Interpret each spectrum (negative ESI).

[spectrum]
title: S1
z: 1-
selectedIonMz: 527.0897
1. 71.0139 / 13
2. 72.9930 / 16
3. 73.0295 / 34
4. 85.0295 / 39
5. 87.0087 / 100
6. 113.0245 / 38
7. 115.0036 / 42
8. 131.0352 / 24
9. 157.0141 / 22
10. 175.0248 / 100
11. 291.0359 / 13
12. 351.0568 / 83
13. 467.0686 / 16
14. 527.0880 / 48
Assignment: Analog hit: Trigalacturonic acid | O=C(O)C1OC(OC2C(C(=O)O)OC(OC3C(C(=O)O)OC(O)C(O)C3O)C(O)C2O)C(O)C(O)C1O | [M-H]- | delta -18.0106 | -H2O. 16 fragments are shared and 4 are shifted. Ion formula C18H23O18-. The scaffold is a hypothesis. Elutes at 0.9 min. CE 30.
Peak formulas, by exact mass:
  527.0880 C18H23O18- (precursor)
  467.0686 C16H19O16-
  351.0568 C12H15O12-
  291.0359 C10H11O10-
  175.0248 C6H7O6-
  157.0141 C6H5O5-
  131.0352 C5H7O4-
  115.0036 C4H3O4-
  113.0245 C5H5O3-
  87.0087 C3H3O3-
  85.0295 C4H5O2-
  73.0295 C3H5O2-
  72.9930 C2HO3-
  71.0139 C3H3O2-

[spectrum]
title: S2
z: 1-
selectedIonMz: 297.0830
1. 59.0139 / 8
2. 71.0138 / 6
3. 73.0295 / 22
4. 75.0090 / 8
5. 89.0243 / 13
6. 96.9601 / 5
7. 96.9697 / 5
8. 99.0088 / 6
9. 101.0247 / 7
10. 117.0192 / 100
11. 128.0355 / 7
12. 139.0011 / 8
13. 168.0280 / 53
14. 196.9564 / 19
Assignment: Ion formula C10H17O10-; adduct and structure open. Estimated probability 0.99. Elutes at 0.9 min. CE 30.
Peak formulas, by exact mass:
  117.0192 C4H5O4-
  101.0247 C4H5O3-
  99.0088 C4H3O3-
  89.0243 C3H5O3-
  75.0090 C2H3O3-
  73.0295 C3H5O2-
  71.0138 C3H3O2-
  59.0139 C2H3O2-

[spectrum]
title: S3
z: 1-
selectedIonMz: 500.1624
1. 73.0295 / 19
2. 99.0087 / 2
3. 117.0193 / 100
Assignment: Ion formula C18H30NO15-; adduct and structure open. Estimated probability 0.96. Elutes at 1.0 min. CE 30.
Peak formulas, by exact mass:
  117.0193 C4H5O4-
  73.0295 C3H5O2-

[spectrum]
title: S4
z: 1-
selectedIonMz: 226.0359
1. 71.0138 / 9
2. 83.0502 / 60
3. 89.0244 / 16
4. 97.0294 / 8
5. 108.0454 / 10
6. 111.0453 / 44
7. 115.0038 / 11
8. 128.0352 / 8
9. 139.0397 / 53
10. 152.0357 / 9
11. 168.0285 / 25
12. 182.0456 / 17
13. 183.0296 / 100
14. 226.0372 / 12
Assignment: Likely formula C9H9NO6 ([M-H]-, ion C9H8NO6-). Estimated probability 0.86. Elutes at 1.0 min. CE 30.
Peak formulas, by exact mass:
  226.0372 C9H8NO6- (precursor)
  183.0296 C8H7O5-
  182.0456 C8H8NO4-
  152.0357 C7H6NO3-
  139.0397 C7H7O3-
  128.0352 C5H6NO3-
  115.0038 C4H3O4-
  111.0453 C6H7O2-
  108.0454 C6H6NO-
  97.0294 C5H5O2-
  89.0244 C3H5O3-
  71.0138 C3H3O2-

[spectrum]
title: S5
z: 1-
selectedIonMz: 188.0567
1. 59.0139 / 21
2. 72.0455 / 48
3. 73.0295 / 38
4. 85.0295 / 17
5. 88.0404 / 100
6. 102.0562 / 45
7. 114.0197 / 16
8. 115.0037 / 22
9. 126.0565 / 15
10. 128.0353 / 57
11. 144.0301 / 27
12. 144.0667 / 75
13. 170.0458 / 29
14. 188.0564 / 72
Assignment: Ion formula C7H10NO5-; adduct and structure open. Class: Carboxylic acids and derivatives. Estimated probability 1.00. Elutes at 1.0 min. CE 30.
Peak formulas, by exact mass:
  188.0564 C7H10NO5- (precursor)
  170.0458 C7H8NO4-
  144.0667 C6H10NO3-
  144.0301 C5H6NO4-
  128.0353 C5H6NO3-
  126.0565 C6H8NO2-
  115.0037 C4H3O4-
  114.0197 C4H4NO3-
  102.0562 C4H8NO2-
  88.0404 C3H6NO2-
  85.0295 C4H5O2-
  73.0295 C3H5O2-
  72.0455 C3H6NO-
  59.0139 C2H3O2-

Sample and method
Instrument: Thermo Scientific Q Exactive Plus
